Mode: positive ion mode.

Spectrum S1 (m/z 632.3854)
{632.3869 100 precursor, 201.1129 91 C10H17O4+, 289.1668 31 C17H23NO3+•, 245.1400 29 C15H19NO2+•, 133.0866 27, 89.0591 23 C4H9O2+, 177.1138 20, 202.1163 18, 598.3498 12, 615.3629 10}
Interpretation: Ion formula C28H58NO14+; adduct and structure open. Confidence 0.99. Observed at 220 s.

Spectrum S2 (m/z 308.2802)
{151.0971 100 C6H15O4+ (loss of C10H23N), 89.0596 31, 291.2500 15, 85.1005 12 C6H13+, 141.1599 6, 133.0844 6, 99.1169 5 C7H15+, 152.0981 4, 276.1370 4, 204.0923 3}
Interpretation: Ion formula C16H38NO4+; adduct and structure open. Another ion of the same compound would help confirm this. Confidence 0.92. Observed at 350 s.

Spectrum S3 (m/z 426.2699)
{215.1287 100 C11H19O4+, 409.2432 18 C19H37O9+ (loss of NH3), 391.2343 17 C19H35O8+ (loss of H2O + NH3), 133.0866 12, 216.1336 11, 89.0588 11 C4H9O2+, 426.2668 10 precursor, 303.1807 6, 177.1138 6, 259.1550 5}
Interpretation: Ion C19H40NO9+, likely [M+NH4]+ of C19H36O9; structure open. Confidence 0.96. Observed at 218 s.
Candidates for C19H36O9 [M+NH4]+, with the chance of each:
O=C(O)CCCCCCCC(=O)OCCOCCOCCOCCOCCO (in silico) (0.19)
not listed (0.81)

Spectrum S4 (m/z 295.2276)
{277.2173 100 C18H29O2+ (loss of H2O), 217.1952 28 C16H25+ (loss of C2H6O3), 133.1026 21, 121.1016 21 C9H13+ (loss of C9H18O3), 147.0829 17, 93.0695 17 C7H9+, 135.1138 17, 207.1377 17 C13H19O2+ (loss of C5H12O), 81.0695 16 C6H9+, 123.1151 15}
Interpretation: Level 3: related to the [M+H]+ ion of 4-hydroxy-6-[2-(2-methyl-1,2,4a,5,6,7,8,8a-octahydronaphthalen-1-yl)ethyl]oxan-2-one, CC1C=CC2CCCCC2C1CCC1CC(O)CC(=O)O1, with +H2 (+2.0157 Da). So [M+H]+ of C18H30O3. Suggests two more hydrogens (a reduced form). The link is tentative. Observed at 291 s.

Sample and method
Organism or sample type: Homo sapiens
Instrument: maXis impact HD
Preparation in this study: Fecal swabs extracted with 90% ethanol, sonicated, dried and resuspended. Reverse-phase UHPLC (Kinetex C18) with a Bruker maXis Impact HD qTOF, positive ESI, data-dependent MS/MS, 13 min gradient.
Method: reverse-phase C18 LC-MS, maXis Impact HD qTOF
Material: stool (fecal swab)
Extract: 90% ethanol-water
Study: American Gut Phase 1 - Metabolomics
Tags: human, stool, fecal, metabolome
